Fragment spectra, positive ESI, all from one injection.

Spectrum(SpectrumId=1, PrecursorMz=628.5297, Z="1+", mz_values=np.array([57.071,74.097,75.100,81.070,89.060,95.086,109.101,123.117,191.179,253.195,285.221,299.201,303.232,317.209,319.224]), intensity_values=np.array([10,100,4,3,5,4,4,6,14,11,9,3,4,4,4]), ion=["C4H9+","","","","","","","","C14H23+","C19H25+","C20H29O+","","C20H31O2+","",""])
Interpretation: The ion is C40H70NO4+. It comes off at 669 s.

Spectrum(SpectrumId=2, PrecursorMz=630.5095, Z="1+", mz_values=np.array([57.071,74.097,75.100,81.070,93.070,95.086,107.086,109.101,121.102,135.117,147.116,191.179,243.210,253.194,271.206,319.224,320.226]), intensity_values=np.array([12,100,5,4,3,5,4,5,4,4,3,9,4,5,6,20,3]), ion=["C4H9+","","","C6H9+","","C7H11+","","C8H13+","","","","C14H23+","","","C19H27O+","",""])
Interpretation: The ion is C39H68NO5+. It comes off at 678 s.

Spectrum(SpectrumId=3, PrecursorMz=624.4984, Z="1+", mz_values=np.array([57.071,59.050,69.070,71.086,74.097,75.100,81.071,93.070,95.086,109.101,121.101,123.117,133.101,191.179,216.888,253.195,269.190]), intensity_values=np.array([15,4,3,3,100,6,5,3,6,6,3,3,3,7,5,5,4]), ion=["C4H9+","C3H7O+","","","","","C6H9+","","C7H11+","C8H13+","","","","C14H23+","","C19H25+",""])
Interpretation: The ion is C40H66NO4+. It comes off at 696 s.

Spectrum(SpectrumId=4, PrecursorMz=553.4251, Z="1+", mz_values=np.array([57.071,69.070,74.097,81.070,89.060,93.070,95.086,97.101,107.086,109.102,119.085,121.101,122.105,123.117,131.085,133.086,133.101,135.117,145.101,147.117,149.133,161.132,191.179,245.226,255.210,273.221,301.217,553.417]), intensity_values=np.array([10,6,39,15,31,10,19,7,17,25,6,100,10,21,7,18,11,25,6,13,11,7,46,12,18,14,19,9]), ion=["C4H9+","C5H9+","","C6H9+","","C7H9+","C7H11+","C7H13+","C8H11+","C8H13+","C9H11+","","","","","","","","","","C11H17+","C12H17+","C14H23+","C18H29+","C19H27+","","C20H29O2+",""])
Interpretation: The ion is C36H57O4+. It comes off at 697 s.

Spectrum(SpectrumId=5, PrecursorMz=644.5245, Z="1+", mz_values=np.array([57.071,74.097,75.100,81.070,89.060,95.086,109.101,121.101,133.086,135.117,155.086,159.116,173.132,191.179,211.148,253.195,254.198,255.209,301.215,313.216,314.220]), intensity_values=np.array([12,100,4,3,8,5,4,5,4,3,3,4,6,9,10,49,14,3,3,13,3]), ion=["C4H9+","","","","","C7H11+","","","","","","","","C14H23+","C16H19+","C19H25+","","","","C21H29O2+",""])
Interpretation: The ion is C40H70NO5+. It comes off at 698 s.

Spectrum(SpectrumId=6, PrecursorMz=598.4828, Z="1+", mz_values=np.array([57.071,69.070,74.097,75.100,81.070,83.086,89.060,93.070,95.086,97.101,107.086,109.101,119.085,121.101,123.117,133.086,133.101,135.117,147.117,149.132,159.117,173.132,177.112,187.147,191.179,233.153,253.194,299.199]), intensity_values=np.array([14,5,100,4,8,4,34,5,11,4,5,7,4,6,4,16,4,6,5,4,4,4,4,4,15,15,6,4]), ion=["C4H9+","C5H9+","","","C6H9+","C6H11+","","C7H9+","C7H11+","","C8H11+","C8H13+","C9H11+","","","","","","","","","","","","C14H23+","C15H21O2+","",""])
Interpretation: The ion is C38H64NO4+. It comes off at 704 s.

Spectrum(SpectrumId=7, PrecursorMz=608.5037, Z="1+", mz_values=np.array([57.071,69.070,70.066,71.086,74.097,75.100,81.070,95.086,107.086,109.101,121.101,141.016,155.086,191.179,211.148,228.084,242.100,253.195,269.189,282.279,283.262,452.334,453.338]), intensity_values=np.array([22,3,7,4,100,5,5,7,5,8,4,6,3,14,4,12,7,8,3,4,7,19,4]), ion=["C4H9+","","","C5H11+","","","C6H9+","C7H11+","C8H11+","C8H13+","","","","C14H23+","C16H19+","","","C19H25+","","C18H36NO+","","",""])
Interpretation: The ion is C40H66NO3+. It comes off at 708 s.

Spectrum(SpectrumId=8, PrecursorMz=658.5404, Z="1+", mz_values=np.array([57.071,74.097,75.100,89.060,95.086,133.086,191.179,192.183]), intensity_values=np.array([11,100,4,9,3,3,19,3]), ion=["C4H9+","","","","","","C14H23+",""])
Interpretation: The ion is C41H72NO5+. It comes off at 713 s.

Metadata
Source given for the study: environmental samples
Acquired on: Q Exactive HF
Preparation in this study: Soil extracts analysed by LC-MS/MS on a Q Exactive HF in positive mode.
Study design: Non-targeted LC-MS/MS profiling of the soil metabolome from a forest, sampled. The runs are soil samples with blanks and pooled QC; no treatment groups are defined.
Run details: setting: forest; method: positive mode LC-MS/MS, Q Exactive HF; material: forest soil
Study: Tuebingen Forest Soil Meta-Metabolome
